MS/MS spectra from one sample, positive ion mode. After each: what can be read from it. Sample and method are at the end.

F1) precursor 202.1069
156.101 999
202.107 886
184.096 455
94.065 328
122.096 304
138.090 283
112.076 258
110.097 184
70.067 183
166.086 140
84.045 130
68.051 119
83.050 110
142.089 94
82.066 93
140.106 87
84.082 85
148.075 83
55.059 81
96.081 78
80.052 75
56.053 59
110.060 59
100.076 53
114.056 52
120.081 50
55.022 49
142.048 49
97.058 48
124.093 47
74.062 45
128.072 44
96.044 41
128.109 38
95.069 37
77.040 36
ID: Ion C9H16NO4+, likely [M+H]+ of C9H15NO4; structure open. (p = 0.96). tR 1.4 min.
Assigned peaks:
82.066 C5H8N+
83.050 C5H7O+
84.045 C4H6NO+
84.082 C5H10N+
94.065 C6H8N+
96.044 C5H6NO+
96.081 C6H10N+
100.076 C5H10NO+
110.060 C6H8NO+
110.097 C7H12N+
112.076 C6H10NO+
114.056 C5H8NO2+
120.081 C8H10N+
122.096 C8H12N+
128.072 C6H10NO2+
148.075 C9H10NO+
156.101 C8H14NO2+
166.086 C9H12NO2+
202.107 C9H16NO4+ precursor

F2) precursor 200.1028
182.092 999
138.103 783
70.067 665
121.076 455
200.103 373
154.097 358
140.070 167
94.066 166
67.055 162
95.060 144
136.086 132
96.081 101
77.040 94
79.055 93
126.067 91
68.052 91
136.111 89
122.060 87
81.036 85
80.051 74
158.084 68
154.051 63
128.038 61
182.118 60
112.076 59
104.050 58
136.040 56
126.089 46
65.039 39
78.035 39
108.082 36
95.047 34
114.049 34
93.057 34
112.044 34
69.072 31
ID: The ion is C8H14N3O3+. (p = 0.99). tR 1.5 min.
Assigned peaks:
67.055 C5H7+
79.055 C6H7+
94.066 C6H8N+
95.060 C5H7N2+
96.081 C6H10N+
104.050 C7H6N+
112.076 C6H10NO+
121.076 C7H9N2+
122.060 C7H8NO+
126.067 C5H8N3O+
136.040 C7H6NO2+
138.103 C7H12N3+
154.051 C7H8NO3+
154.097 C7H12N3O+
182.092 C8H12N3O2+
200.103 C8H14N3O3+ precursor

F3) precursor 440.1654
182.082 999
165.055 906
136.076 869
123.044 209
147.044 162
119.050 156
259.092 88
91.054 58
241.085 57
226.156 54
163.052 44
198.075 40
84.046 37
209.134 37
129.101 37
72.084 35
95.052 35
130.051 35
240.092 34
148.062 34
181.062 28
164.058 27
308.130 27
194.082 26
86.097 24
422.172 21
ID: Ion C19H26N3O9+, likely [M+H]+ of C19H25N3O9; structure open. Likely class: Carboxylic acids and derivatives. (p = 0.97). tR 1.5 min.
Assigned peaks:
91.054 C7H7+
119.050 C8H7O+
123.044 C7H7O2+
136.076 C8H10NO+
147.044 C9H7O2+
163.052 C8H7N2O2+
165.055 C9H9O3+
182.082 C9H12NO3+
226.156 C11H20N3O2+
259.092 C10H15N2O6+
Ranked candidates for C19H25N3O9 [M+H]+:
Glu-Glu-Tyr, NC(CCC(=O)O)C(=O)NC(CCC(=O)O)C(=O)NC(Cc1ccc(O)cc1)C(=O)O (43%)
something else (57%)

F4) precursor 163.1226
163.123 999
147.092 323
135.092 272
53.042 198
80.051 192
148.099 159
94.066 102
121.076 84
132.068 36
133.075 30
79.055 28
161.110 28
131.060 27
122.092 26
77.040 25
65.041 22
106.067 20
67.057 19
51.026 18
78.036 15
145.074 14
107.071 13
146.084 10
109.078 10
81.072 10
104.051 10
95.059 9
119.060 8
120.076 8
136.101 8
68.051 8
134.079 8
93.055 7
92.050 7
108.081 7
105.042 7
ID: Ion C10H15N2+, likely [M+H]+ of C10H14N2; structure open. Likely class: Diazines. (p = 0.99). tR 1.6 min.
Assigned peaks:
79.055 C6H7+
94.066 C6H8N+
121.076 C7H9N2+
133.075 C8H9N2+
135.092 C8H11N2+
147.092 C9H11N2+
148.099 C9H12N2+•
163.123 C10H15N2+ precursor

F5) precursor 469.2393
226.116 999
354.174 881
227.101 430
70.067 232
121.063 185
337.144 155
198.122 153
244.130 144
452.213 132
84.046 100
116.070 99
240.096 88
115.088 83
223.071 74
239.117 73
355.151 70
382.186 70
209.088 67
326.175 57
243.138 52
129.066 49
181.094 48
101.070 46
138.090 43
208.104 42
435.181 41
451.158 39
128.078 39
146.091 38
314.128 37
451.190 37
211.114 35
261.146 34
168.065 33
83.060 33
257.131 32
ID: Ion C20H33N6O7+, likely [M+H]+ of C20H32N6O7; structure open. Likely class: Polypeptides. (p = 0.97). tR 1.6 min.
Assigned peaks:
116.070 C5H10NO2+
121.063 C6H7N3+•
129.066 C5H9N2O2+
181.094 C4H13N4O4+
198.122 C7H14N6O+•
208.104 C5H14N5O4+
209.088 C5H13N4O5+
223.071 C10H11N2O4+
226.116 C5H16N5O5+
243.138 C16H19O2+
244.130 C10H18N3O4+
452.213 C20H30N5O7+
Ranked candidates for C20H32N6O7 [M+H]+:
NC(=O)CCC(NC(=O)C1CCCN1)C(=O)NC(CCC(N)=O)C(=O)N1CCCC1C(=O)O (in silico) (16%)
something else (84%)

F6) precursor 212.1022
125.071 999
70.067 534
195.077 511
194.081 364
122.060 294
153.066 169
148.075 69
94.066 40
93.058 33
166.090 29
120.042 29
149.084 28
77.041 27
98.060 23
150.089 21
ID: Ion C9H14N3O3+, likely [M+H]+ of C9H13N3O3; structure open. Likely class: Carboxylic acids and derivatives. (p = 0.93). tR 1.6 min.
Assigned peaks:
94.066 C6H8N+
122.060 C7H8NO+
125.071 C6H9N2O+
153.066 C7H9N2O2+
195.077 C9H11N2O3+
Ranked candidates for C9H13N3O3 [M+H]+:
NC(=O)CC1NC(=O)C2CCCN2C1=O (in silico) (12%)
something else (88%)

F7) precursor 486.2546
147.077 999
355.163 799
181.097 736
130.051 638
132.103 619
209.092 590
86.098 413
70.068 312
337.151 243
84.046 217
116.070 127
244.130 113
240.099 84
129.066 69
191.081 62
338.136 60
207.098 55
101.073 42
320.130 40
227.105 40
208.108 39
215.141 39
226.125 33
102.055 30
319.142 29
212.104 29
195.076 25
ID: Ion C21H36N5O8+, likely [M+H]+ of C21H35N5O8; structure open. Likely class: Carboxylic acids and derivatives. (p = 1.00). tR 1.6 min.
Assigned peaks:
116.070 C5H10NO2+
129.066 C5H9N2O2+
130.051 C5H8NO3+
132.103 C6H14NO2+
147.077 C5H11N2O3+
181.097 C9H13N2O2+
191.081 C10H11N2O2+
207.098 C7H15N2O5+
209.092 C10H13N2O3+
240.099 C10H14N3O4+
244.130 C10H18N3O4+
337.151 C15H21N4O5+
338.136 C15H20N3O6+
355.163 C15H23N4O6+

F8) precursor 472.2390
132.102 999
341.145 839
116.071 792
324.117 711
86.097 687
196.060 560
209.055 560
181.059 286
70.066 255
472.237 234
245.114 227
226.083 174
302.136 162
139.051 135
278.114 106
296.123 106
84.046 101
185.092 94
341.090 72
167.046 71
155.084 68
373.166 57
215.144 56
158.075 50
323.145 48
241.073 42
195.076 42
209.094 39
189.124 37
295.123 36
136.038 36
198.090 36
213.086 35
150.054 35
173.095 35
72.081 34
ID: Ion C20H34N5O8+, likely [M+H]+ of C20H33N5O8; structure open. (p = 0.98). tR 1.7 min.
Assigned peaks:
70.066 C4H8N+
86.097 C5H12N+
116.071 C5H10NO2+
132.102 C6H14NO2+
139.051 C6H7N2O2+
167.046 C7H7N2O3+
185.092 C8H13N2O3+
195.076 C9H11N2O3+
215.144 C15H19O+
226.083 C9H12N3O4+
241.073 C12H9N4O2+
245.114 C10H17N2O5+
278.114 C13H16N3O4+
296.123 C13H18N3O5+
302.136 C12H20N3O6+
323.145 C12H23N2O8+
324.117 C9H18N5O8+
341.145 C14H21N4O6+
472.237 C20H34N5O8+ precursor

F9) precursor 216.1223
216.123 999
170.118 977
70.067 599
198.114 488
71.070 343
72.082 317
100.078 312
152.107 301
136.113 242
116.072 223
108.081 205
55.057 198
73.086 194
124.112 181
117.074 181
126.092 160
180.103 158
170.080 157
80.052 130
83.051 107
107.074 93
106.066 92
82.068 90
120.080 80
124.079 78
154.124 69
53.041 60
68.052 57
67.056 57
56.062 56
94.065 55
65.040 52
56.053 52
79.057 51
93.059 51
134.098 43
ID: Ion C10H18NO4+, likely [M+H]+ of C10H17NO4; structure open. (p = 0.99). tR 1.7 min.
Assigned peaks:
94.065 C6H8N+
106.066 C7H8N+
108.081 C7H10N+
116.072 C5H10NO2+
120.080 C8H10N+
124.112 C8H14N+
126.092 C7H12NO+
134.098 C9H12N+
136.113 C9H14N+
152.107 C9H14NO+
154.124 C9H16NO+
170.118 C9H16NO2+
180.103 C10H14NO2+
198.114 C10H16NO3+
216.123 C10H18NO4+ precursor

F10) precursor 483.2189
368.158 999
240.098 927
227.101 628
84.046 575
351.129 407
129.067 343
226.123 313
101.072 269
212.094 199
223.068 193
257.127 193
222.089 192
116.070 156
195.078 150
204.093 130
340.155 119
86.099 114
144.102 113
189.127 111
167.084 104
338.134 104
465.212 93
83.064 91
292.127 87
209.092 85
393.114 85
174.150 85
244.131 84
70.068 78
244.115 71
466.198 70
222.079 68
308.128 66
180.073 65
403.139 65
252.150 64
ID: Ion C20H31N6O8+, likely [M+H]+ of C20H30N6O8; structure open. (p = 0.91). tR 1.7 min.
Assigned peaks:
84.046 C4H6NO+
101.072 C4H9N2O+
129.067 C5H9N2O2+
144.102 C7H14NO2+
174.150 C9H20NO2+
189.127 C13H17O+
195.078 C12H9N3+•
204.093 C16H12+•
209.092 C10H13N2O3+
222.089 C10H12N3O3+
223.068 C5H11N4O6+
226.123 C15H16NO+
240.098 C10H14N3O4+
244.115 C6H18N3O7+
244.131 C10H18N3O4+
252.150 C16H18N3+
292.127 C9H18N5O6+
340.155 C18H20N4O3+•
368.158 C15H22N5O6+
403.139 C17H19N6O6+
465.212 C20H29N6O7+
Ranked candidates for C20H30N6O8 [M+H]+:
NC(=O)CCC(NC(=O)C1CCC(=O)N1)C(=O)NC(CCC(N)=O)C(=O)N1CCCC1C(=O)O (in silico) (20%)
something else (80%)

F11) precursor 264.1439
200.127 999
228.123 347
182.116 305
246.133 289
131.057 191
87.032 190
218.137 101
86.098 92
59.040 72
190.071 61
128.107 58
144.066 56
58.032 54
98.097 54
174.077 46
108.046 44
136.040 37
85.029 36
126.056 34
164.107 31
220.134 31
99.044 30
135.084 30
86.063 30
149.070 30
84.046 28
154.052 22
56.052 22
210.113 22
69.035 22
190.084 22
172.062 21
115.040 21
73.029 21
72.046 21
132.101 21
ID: Ion C11H22NO6+, likely [M+H]+ of C11H21NO6; structure open. Likely class: Carboxylic acids and derivatives. (p = 0.95). tR 1.7 min.
Assigned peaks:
98.097 C6H12N+
108.046 C6H6NO+
128.107 C7H14NO+
144.066 C6H10NO3+
174.077 C7H12NO4+
190.071 C7H12NO5+
200.127 C10H18NO3+
228.123 C11H18NO4+
246.133 C11H20NO5+
Ranked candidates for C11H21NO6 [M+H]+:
CC(C)CC(NCC(=O)C(O)C(O)CO)C(=O)O (42%)
CC(C)CC(NCC1(O)OCC(O)C1O)C(=O)O (in silico) (6%)
CCC(C)C(NCC(=O)C(O)C(O)CO)C(=O)O (4%)
something else (48%)

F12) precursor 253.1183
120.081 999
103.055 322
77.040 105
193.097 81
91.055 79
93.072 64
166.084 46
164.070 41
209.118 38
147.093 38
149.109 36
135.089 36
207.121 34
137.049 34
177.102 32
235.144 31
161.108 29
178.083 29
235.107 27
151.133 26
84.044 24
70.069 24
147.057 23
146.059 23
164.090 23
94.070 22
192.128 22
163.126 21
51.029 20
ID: Tentative composition C12H17N2O4+. Likely class: Carboxylic acids and derivatives. (p = 0.87). tR 1.7 min.
Assigned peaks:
77.040 C6H5+
91.055 C7H7+
103.055 C8H7+
120.081 C8H10N+
164.070 C9H10NO2+
193.097 C10H13N2O2+

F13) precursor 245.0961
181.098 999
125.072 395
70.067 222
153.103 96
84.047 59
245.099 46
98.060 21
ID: Ion C10H17N2O3S+, likely [M+H]+ of C10H16N2O3S; structure open. (p = 0.95). tR 1.8 min.
Assigned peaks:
125.072 C6H9N2O+
153.103 C8H13N2O+
181.098 C9H13N2O2+
245.099 C10H17N2O3S+ precursor
Ranked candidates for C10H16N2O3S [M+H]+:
Cyclo(L-Pro-OMet), C[S+]([O-])CCC1NC(=O)C2CCCN2C1=O (49%)
something else (51%)

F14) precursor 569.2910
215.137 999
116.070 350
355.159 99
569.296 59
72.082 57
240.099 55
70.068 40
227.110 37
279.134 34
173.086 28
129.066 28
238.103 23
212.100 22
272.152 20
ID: Ion C25H41N6O9+, likely [M+H]+ of C25H40N6O9; structure open. (p = 0.95). tR 1.8 min.
Assigned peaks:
72.082 C4H10N+
116.070 C5H10NO2+
240.099 C10H14N3O4+
355.159 C10H23N6O8+
569.296 C25H41N6O9+ precursor

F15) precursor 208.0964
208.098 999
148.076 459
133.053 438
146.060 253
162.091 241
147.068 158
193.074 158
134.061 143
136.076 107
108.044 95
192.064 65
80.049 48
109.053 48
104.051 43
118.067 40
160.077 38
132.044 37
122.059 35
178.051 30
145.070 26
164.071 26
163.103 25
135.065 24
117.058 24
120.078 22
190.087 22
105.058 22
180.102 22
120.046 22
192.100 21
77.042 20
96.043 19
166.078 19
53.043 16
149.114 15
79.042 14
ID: Ion C11H14NO3+, likely [M+H]+ of C11H13NO3; structure open. (p = 0.98). tR 1.8 min.
Assigned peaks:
80.049 C5H6N+
108.044 C6H6NO+
109.053 C6H7NO+•
132.044 C8H6NO+
133.053 C8H7NO+•
134.061 C8H8NO+
136.076 C8H10NO+
146.060 C9H8NO+
147.068 C9H9NO+•
148.076 C9H10NO+
160.077 C10H10NO+
162.091 C10H12NO+
164.071 C9H10NO2+
178.051 C9H8NO3+
180.102 C10H14NO2+
190.087 C11H12NO2+
193.074 C10H11NO3+•
208.098 C11H14NO3+ precursor

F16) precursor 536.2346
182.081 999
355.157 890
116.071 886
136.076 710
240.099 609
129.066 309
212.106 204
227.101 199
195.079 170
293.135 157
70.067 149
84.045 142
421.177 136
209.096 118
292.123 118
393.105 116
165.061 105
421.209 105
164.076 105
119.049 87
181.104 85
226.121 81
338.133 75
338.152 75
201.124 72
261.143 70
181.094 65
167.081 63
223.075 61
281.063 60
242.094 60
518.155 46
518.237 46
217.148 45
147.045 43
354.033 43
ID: Ion C24H34N5O9+, likely [M+H]+ of C24H33N5O9; structure open. (p = 0.97). tR 1.8 min.
Assigned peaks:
84.045 C4H6NO+
116.071 C5H10NO2+
119.049 C8H7O+
129.066 C5H9N2O2+
136.076 C8H10NO+
147.045 C9H7O2+
181.094 C4H13N4O4+
182.081 C9H12NO3+
195.079 C12H9N3+•
201.124 C9H17N2O3+
209.096 C15H13O+
223.075 C15H11O2+
240.099 C10H14N3O4+
281.063 C8H13N2O9+
292.123 C18H16N2O2+•
338.133 C10H20N5O8+
354.033 C11H8N5O9+
393.105 C16H17N4O8+
421.177 C22H23N5O4+•
421.209 C20H29N4O6+

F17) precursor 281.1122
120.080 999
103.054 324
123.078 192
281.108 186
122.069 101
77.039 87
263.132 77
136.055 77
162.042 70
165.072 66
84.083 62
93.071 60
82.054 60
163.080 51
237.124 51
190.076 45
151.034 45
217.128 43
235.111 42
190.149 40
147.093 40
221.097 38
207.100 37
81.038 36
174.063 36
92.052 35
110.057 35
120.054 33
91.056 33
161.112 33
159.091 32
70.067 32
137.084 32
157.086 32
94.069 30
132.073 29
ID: Ion C13H17N2O5+, likely [M+H]+ of C13H16N2O5; structure open. Likely class: Carboxylic acids and derivatives. (p = 0.95). tR 1.8 min.
Assigned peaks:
77.039 C6H5+
93.071 C7H9+
103.054 C8H7+
120.080 C8H10N+
123.078 C3H11N2O3+
147.093 C9H11N2+
237.124 C12H17N2O3+
Ranked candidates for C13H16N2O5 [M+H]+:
H-phe-asp-oh, NC(Cc1ccccc1)C(=O)NC(CC(=O)O)C(=O)O (38%)
Asp-Phe, NC(CC(=O)O)C(=O)NC(Cc1ccccc1)C(=O)O (15%)
something else (47%)

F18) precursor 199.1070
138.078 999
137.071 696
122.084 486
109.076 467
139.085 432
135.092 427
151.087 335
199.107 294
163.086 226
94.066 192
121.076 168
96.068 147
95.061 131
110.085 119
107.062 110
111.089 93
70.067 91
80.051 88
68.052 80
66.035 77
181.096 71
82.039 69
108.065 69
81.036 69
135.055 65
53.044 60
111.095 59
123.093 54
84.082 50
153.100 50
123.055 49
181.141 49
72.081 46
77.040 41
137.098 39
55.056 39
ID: The ion is C9H15N2O3+. Likely class: Diazines. (p = 1.00). tR 1.9 min.
Assigned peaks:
72.081 C4H10N+
77.040 C6H5+
80.051 C5H6N+
84.082 C5H10N+
94.066 C6H8N+
95.061 C5H7N2+
107.062 C6H7N2+
108.065 C3H10NO3+
109.076 C6H9N2+
121.076 C7H9N2+
122.084 C7H10N2+•
123.055 C6H7N2O+
135.055 C7H7N2O+
135.092 C8H11N2+
137.071 C7H9N2O+
138.078 C7H10N2O+•
151.087 C8H11N2O+
163.086 C9H11N2O+
199.107 C9H15N2O3+ precursor

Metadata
Source given for the study: vinegar
Mass spectrometer: Agilent 5977B,  TripleTOF5600
Run details: material: commercial vinegar
Data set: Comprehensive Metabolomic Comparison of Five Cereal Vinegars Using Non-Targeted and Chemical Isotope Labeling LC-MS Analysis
